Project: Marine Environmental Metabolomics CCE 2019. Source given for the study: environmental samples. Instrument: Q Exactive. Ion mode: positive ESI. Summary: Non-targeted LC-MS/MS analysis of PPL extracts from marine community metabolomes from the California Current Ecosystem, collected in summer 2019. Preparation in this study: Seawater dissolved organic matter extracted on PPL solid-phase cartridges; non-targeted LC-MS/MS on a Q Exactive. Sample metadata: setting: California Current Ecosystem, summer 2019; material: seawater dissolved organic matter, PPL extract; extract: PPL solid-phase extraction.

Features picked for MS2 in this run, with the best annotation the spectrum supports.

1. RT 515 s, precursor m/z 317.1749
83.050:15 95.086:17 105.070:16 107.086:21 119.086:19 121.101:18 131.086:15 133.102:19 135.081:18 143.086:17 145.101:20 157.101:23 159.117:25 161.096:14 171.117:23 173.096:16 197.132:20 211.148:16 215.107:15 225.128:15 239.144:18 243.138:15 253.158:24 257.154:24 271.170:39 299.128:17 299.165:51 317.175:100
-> Composition C19H25O4+; not identified further.
Peaks: m/z 83.050 C5H7O+; m/z 95.086 C7H11+; m/z 105.070 C8H9+; m/z 107.086 C8H11+; m/z 119.086 C9H11+; m/z 121.101 C9H13+; m/z 131.086 C10H11+; m/z 135.081 C9H11O+; m/z 143.086 C11H11+; m/z 159.117 C12H15+; m/z 161.096 C11H13O+; m/z 171.117 C13H15+; m/z 173.096 C12H13O+; m/z 197.132 C15H17+; m/z 211.148 C16H19+; m/z 215.107 C14H15O2+; m/z 225.128 C16H17O+ (C3H8O3 lost); m/z 239.144 C17H19O+ (C2H6O3 lost); m/z 243.138 C16H19O2+ (C3H6O2 lost); m/z 253.158 C18H21O+ (CH2O2 + H2O lost); m/z 257.154 C17H21O2+ (C2H4O2 lost); m/z 271.170 C18H23O2+ (CH2O2 lost); m/z 299.165 C19H23O3+ (H2O lost); m/z 317.175 precursor

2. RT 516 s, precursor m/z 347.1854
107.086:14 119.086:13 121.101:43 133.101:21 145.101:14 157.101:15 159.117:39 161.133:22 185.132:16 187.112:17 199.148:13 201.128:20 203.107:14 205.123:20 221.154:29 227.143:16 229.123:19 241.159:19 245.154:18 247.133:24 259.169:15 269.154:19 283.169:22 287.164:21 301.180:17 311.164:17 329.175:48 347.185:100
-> Composition C20H27O5+; not identified further.
Peaks: m/z 107.086 C8H11+; m/z 119.086 C9H11+; m/z 121.101 C9H13+; m/z 159.117 C12H15+; m/z 161.133 C12H17+; m/z 185.132 C14H17+; m/z 187.112 C13H15O+; m/z 199.148 C15H19+; m/z 201.128 C14H17O+; m/z 203.107 C13H15O2+; m/z 205.123 C13H17O2+; m/z 221.154 C14H21O2+; m/z 227.143 C16H19O+; m/z 229.123 C15H17O2+; m/z 241.159 C17H21O+; m/z 245.154 C16H21O2+; m/z 247.133 C15H19O3+; m/z 259.169 C17H23O2+ (C3H4O3 lost); m/z 269.154 C18H21O2+ (C2H6O3 lost); m/z 283.169 C19H23O2+ (CH2O2 + H2O lost); m/z 287.164 C18H23O3+ (C2H4O2 lost); m/z 301.180 C19H25O3+ (CH2O2 lost); m/z 311.164 C20H23O3+ (2 H2O lost); m/z 329.175 C20H25O4+ (H2O lost); m/z 347.185 precursor

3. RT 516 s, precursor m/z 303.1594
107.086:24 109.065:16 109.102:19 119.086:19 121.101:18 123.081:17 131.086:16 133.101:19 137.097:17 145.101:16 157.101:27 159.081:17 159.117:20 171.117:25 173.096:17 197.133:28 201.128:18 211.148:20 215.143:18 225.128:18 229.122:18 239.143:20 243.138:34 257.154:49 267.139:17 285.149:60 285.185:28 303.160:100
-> Composition C18H23O4+; not identified further.
Peaks: m/z 107.086 C8H11+; m/z 109.065 C7H9O+; m/z 109.102 C8H13+; m/z 119.086 C9H11+; m/z 121.101 C9H13+; m/z 123.081 C8H11O+; m/z 131.086 C10H11+; m/z 137.097 C9H13O+; m/z 159.081 C11H11O+; m/z 159.117 C12H15+; m/z 171.117 C13H15+; m/z 173.096 C12H13O+; m/z 197.133 C15H17+; m/z 201.128 C14H17O+; m/z 211.148 C16H19+ (C2H4O4 lost); m/z 215.143 C15H19O+ (C3H4O3 lost); m/z 225.128 C16H17O+ (C2H6O3 lost); m/z 239.143 C17H19O+ (CH2O2 + H2O lost); m/z 243.138 C16H19O2+ (C2H4O2 lost); m/z 257.154 C17H21O2+ (CH2O2 lost); m/z 267.139 C18H19O2+ (2 H2O lost); m/z 285.149 C18H21O3+ (H2O lost); m/z 303.160 precursor

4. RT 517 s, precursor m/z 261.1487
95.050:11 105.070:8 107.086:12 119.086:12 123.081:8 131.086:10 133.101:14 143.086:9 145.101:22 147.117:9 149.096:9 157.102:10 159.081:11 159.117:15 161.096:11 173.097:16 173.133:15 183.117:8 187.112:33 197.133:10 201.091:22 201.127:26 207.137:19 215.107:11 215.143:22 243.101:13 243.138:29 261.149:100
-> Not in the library, but it fragments like Eremofortin B (C=C(C)C1CC2(C)C(=CC1=O)C1OC1C(O)C2C) offset by +12.0000 = +C. That gives C16H20O3 ([M+H]+). The scaffold is a hypothesis.
Peaks: m/z 105.070 C8H9+; m/z 107.086 C8H11+; m/z 119.086 C9H11+; m/z 123.081 C8H11O+; m/z 131.086 C10H11+; m/z 143.086 C11H11+; m/z 147.117 C11H15+; m/z 149.096 C10H13O+; m/z 159.081 C11H11O+; m/z 159.117 C12H15+; m/z 161.096 C11H13O+; m/z 173.097 C12H13O+ (C4H8O2 lost); m/z 173.133 C13H17+ (C3H4O3 lost); m/z 183.117 C14H15+ (C2H6O3 lost); m/z 187.112 C13H15O+ (C3H6O2 lost); m/z 197.133 C15H17+ (CH2O2 + H2O lost); m/z 201.091 C13H13O2+ (C3H8O lost); m/z 201.127 C14H17O+ (C2H4O2 lost); m/z 215.143 C15H19O+ (CH2O2 lost); m/z 243.138 C16H19O2+ (H2O lost); m/z 261.149 precursor

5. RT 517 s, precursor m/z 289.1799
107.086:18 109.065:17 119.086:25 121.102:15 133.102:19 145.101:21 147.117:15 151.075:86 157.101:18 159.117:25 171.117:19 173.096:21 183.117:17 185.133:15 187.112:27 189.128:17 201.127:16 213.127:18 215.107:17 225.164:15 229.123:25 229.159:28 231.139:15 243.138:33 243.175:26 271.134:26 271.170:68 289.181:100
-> Composition C18H25O3+; not identified further.
Peaks: m/z 107.086 C8H11+; m/z 109.065 C7H9O+; m/z 119.086 C9H11+; m/z 121.102 C9H13+; m/z 147.117 C11H15+; m/z 151.075 C9H11O2+; m/z 159.117 C12H15+; m/z 171.117 C13H15+; m/z 173.096 C12H13O+; m/z 183.117 C14H15+; m/z 185.133 C14H17+; m/z 187.112 C13H15O+; m/z 189.128 C13H17O+; m/z 201.127 C14H17O+ (C4H8O2 lost); m/z 213.127 C15H17O+ (C3H8O2 lost); m/z 215.107 C14H15O2+ (C4H10O lost); m/z 225.164 C17H21+ (CH2O2 + H2O lost); m/z 229.123 C15H17O2+ (C3H8O lost); m/z 229.159 C16H21O+ (C2H4O2 lost); m/z 231.139 C15H19O2+ (C3H6O lost); m/z 243.138 C16H19O2+ (C2H6O lost); m/z 243.175 C17H23O+ (CH2O2 lost); m/z 271.170 C18H23O2+ (H2O lost); m/z 289.181 precursor

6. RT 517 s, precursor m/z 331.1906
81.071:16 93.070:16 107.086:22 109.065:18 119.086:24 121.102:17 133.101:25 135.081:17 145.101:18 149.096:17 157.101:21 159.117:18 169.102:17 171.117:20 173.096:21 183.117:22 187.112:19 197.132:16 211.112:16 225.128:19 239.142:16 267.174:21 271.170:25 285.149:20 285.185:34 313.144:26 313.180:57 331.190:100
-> Composition C20H27O4+; not identified further.
Peaks: m/z 81.071 C6H9+; m/z 93.070 C7H9+; m/z 107.086 C8H11+; m/z 109.065 C7H9O+; m/z 119.086 C9H11+; m/z 121.102 C9H13+; m/z 135.081 C9H11O+; m/z 149.096 C10H13O+; m/z 159.117 C12H15+; m/z 169.102 C13H13+; m/z 171.117 C13H15+; m/z 173.096 C12H13O+; m/z 183.117 C14H15+; m/z 187.112 C13H15O+; m/z 197.132 C15H17+; m/z 211.112 C15H15O+; m/z 225.128 C16H17O+; m/z 267.174 C19H23O+ (CH2O2 + H2O lost); m/z 271.170 C18H23O2+ (C2H4O2 lost); m/z 285.149 C18H21O3+ (C2H6O lost); m/z 285.185 C19H25O2+ (CH2O2 lost); m/z 313.180 C20H25O3+ (H2O lost); m/z 331.190 precursor

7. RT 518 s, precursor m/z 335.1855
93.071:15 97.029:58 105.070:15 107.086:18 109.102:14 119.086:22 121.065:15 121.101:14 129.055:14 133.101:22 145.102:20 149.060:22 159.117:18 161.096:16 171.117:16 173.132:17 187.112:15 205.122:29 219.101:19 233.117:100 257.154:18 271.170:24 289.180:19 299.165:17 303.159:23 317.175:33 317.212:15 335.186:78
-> Composition C19H27O5+; not identified further.
Peaks: m/z 93.071 C7H9+; m/z 97.029 C5H5O2+; m/z 105.070 C8H9+; m/z 107.086 C8H11+; m/z 109.102 C8H13+; m/z 119.086 C9H11+; m/z 121.065 C8H9O+; m/z 121.101 C9H13+; m/z 129.055 C6H9O3+; m/z 149.060 C9H9O2+; m/z 159.117 C12H15+; m/z 161.096 C11H13O+; m/z 171.117 C13H15+; m/z 173.132 C13H17+; m/z 187.112 C13H15O+; m/z 205.122 C13H17O2+; m/z 219.101 C13H15O3+; m/z 233.117 C14H17O3+; m/z 257.154 C17H21O2+ (C2H6O3 lost); m/z 271.170 C18H23O2+ (CH2O2 + H2O lost); m/z 289.180 C18H25O3+ (CH2O2 lost); m/z 299.165 C19H23O3+ (2 H2O lost); m/z 303.159 C18H23O4+ (CH4O lost); m/z 317.175 C19H25O4+ (H2O lost); m/z 335.186 precursor

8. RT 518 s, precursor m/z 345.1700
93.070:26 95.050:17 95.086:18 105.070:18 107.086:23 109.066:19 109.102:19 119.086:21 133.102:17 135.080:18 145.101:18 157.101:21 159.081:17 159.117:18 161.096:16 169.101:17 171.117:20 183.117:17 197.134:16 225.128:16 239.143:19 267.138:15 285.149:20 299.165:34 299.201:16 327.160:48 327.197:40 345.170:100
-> Composition C20H25O5+; not identified further.
Peaks: m/z 93.070 C7H9+; m/z 95.050 C6H7O+; m/z 95.086 C7H11+; m/z 105.070 C8H9+; m/z 107.086 C8H11+; m/z 109.066 C7H9O+; m/z 109.102 C8H13+; m/z 119.086 C9H11+; m/z 135.080 C9H11O+; m/z 159.081 C11H11O+; m/z 159.117 C12H15+; m/z 161.096 C11H13O+; m/z 169.101 C13H13+; m/z 171.117 C13H15+; m/z 183.117 C14H15+; m/z 197.134 C15H17+; m/z 225.128 C16H17O+; m/z 239.143 C17H19O+; m/z 267.138 C18H19O2+ (C2H6O3 lost); m/z 285.149 C18H21O3+ (C2H4O2 lost); m/z 299.165 C19H23O3+ (CH2O2 lost); m/z 327.160 C20H23O4+ (H2O lost); m/z 345.170 precursor
